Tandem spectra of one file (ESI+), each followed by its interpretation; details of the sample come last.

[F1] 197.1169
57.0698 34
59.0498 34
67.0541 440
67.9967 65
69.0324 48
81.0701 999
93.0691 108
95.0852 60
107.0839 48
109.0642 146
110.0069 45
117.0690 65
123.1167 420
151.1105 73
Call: Level 3: related to the [M+H-H2O]+ ion of Azelaic acid, O=C(O)CCCCCCCC(=O)O, with +C2H2 (+26.0157 Da). Ion formula C11H17O3+. The scaffold is a hypothesis. It comes off at 7.9 min.
Peaks: 59.0498 C3H7O+; 67.0541 C5H7+; 69.0324 C4H5O+; 81.0701 C6H9+; 93.0691 C7H9+; 95.0852 C7H11+; 109.0642 C7H9O+ loss of C4H8O2; 117.0690 C9H9+ loss of C2H8O3; 123.1167 C9H15+ loss of C2H2O3; 151.1105 C10H15O+ loss of CH2O2

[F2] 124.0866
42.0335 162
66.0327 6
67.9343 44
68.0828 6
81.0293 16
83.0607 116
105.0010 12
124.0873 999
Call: The ion is C6H10N3+. Confidence 1.00. It comes off at 8.0 min.
Peaks: 42.0335 C2H4N+ loss of C4H6N2; 83.0607 C4H7N2+ loss of C2H3N; 124.0873 precursor

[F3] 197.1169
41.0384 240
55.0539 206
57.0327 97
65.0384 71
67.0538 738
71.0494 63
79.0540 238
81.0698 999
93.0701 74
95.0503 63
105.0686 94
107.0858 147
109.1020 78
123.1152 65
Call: Likely formula C11H16O3 ([M+H]+, ion C11H17O3+). Confidence 0.91. It comes off at 7.9 min.
Peaks: 41.0384 C3H5+; 55.0539 C4H7+; 57.0327 C3H5O+; 65.0384 C5H5+; 67.0538 C5H7+; 71.0494 C4H7O+; 79.0540 C6H7+; 81.0698 C6H9+; 93.0701 C7H9+; 105.0686 C8H9+ loss of C3H8O3; 107.0858 C8H11+ loss of C3H6O3; 109.1020 C8H13+ loss of C3H4O3
Structure candidates for C11H16O3 [M+H]+, most likely first: CC12CCC(C(OC=O)C1=O)C2(C)C, p=24%; CC12CCC(C(C(=O)O)C1=O)C2(C)C, p=14%; CC12CCC(C(=O)O)(CC1=O)C2(C)C, p=6%; (7,7-dimethyl-2-oxo-1-bicyclo[2.2.1]heptanyl)methyl formate, CC1(C)C2CCC1(COC=O)C(=O)C2, p=5%; 4,4-dimethyl-4a,5,6,7,8,8a-hexahydroisochromene-1,3-dione, CC1(C)C(=O)OC(=O)C2CCCCC21, p=3%; none of these, p=48%

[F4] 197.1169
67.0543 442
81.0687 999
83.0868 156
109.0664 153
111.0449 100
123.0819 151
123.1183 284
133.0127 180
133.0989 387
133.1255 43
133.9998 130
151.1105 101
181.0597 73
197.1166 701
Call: The ion is C11H17O3+. Confidence 0.99. It comes off at 8.0 min.
Peaks: 67.0543 C5H7+; 81.0687 C6H9+; 111.0449 C6H7O2+ loss of C5H10O; 151.1105 C10H15O+ loss of CH2O2; 197.1166 precursor

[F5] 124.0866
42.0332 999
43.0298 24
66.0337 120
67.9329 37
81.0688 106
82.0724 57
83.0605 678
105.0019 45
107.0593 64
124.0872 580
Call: The ion is C6H10N3+. Confidence 1.00. It comes off at 7.9 min.
Peaks: 42.0332 C2H4N+ loss of C4H6N2; 66.0337 C4H4N+ loss of C2H6N2; 83.0605 C4H7N2+ loss of C2H3N; 107.0593 C6H7N2+ loss of NH3; 124.0872 precursor

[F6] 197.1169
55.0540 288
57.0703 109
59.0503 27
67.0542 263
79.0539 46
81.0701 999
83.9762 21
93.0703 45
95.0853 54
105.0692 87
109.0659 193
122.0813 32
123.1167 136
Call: Likely formula C11H16O3 ([M+H]+, ion C11H17O3+). Confidence 0.94. It comes off at 7.9 min.
Peaks: 55.0540 C4H7+; 57.0703 C4H9+; 67.0542 C5H7+; 79.0539 C6H7+; 81.0701 C6H9+; 93.0703 C7H9+; 95.0853 C7H11+; 105.0692 C8H9+ loss of C3H8O3; 123.1167 C9H15+ loss of C2H2O3
Structure candidates for C11H16O3 [M+H]+, most likely first: CC12CCC(C(OC=O)C1=O)C2(C)C, p=22%; CC12CCC(C(=O)O)(CC1=O)C2(C)C, p=17%; CC(C)=CC1C(C(=O)OC=O)C1(C)C, p=4%; CC(C)C12CCCCC1C(=O)OC2=O, p=4%; none of these, p=53%

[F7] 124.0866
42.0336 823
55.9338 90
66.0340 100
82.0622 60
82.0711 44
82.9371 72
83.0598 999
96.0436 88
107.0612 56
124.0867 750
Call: The ion is C6H10N3+. Confidence 1.00. It comes off at 8.0 min.
Peaks: 42.0336 C2H4N+ loss of C4H6N2; 66.0340 C4H4N+ loss of C2H6N2; 83.0598 C4H7N2+ loss of C2H3N; 107.0612 C6H7N2+ loss of NH3; 124.0867 precursor

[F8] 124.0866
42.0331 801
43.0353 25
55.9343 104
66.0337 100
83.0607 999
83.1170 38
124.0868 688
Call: The ion is C6H10N3+. Confidence 0.98. It comes off at 8.0 min.
Peaks: 42.0331 C2H4N+ loss of C4H6N2; 66.0337 C4H4N+ loss of C2H6N2; 83.0607 C4H7N2+ loss of C2H3N; 124.0868 precursor

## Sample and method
Sample origin: Aspergillus section Flavi
Acquired on: Agilent Quadrupole Time-of-Flight LC/MS
Study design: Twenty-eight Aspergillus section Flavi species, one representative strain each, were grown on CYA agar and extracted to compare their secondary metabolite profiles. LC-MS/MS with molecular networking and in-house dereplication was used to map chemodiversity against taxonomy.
Medium: Czapek yeast agar (CYA)
Extract: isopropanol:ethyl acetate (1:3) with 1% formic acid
Material: agar culture plugs
Time: 7 days
Data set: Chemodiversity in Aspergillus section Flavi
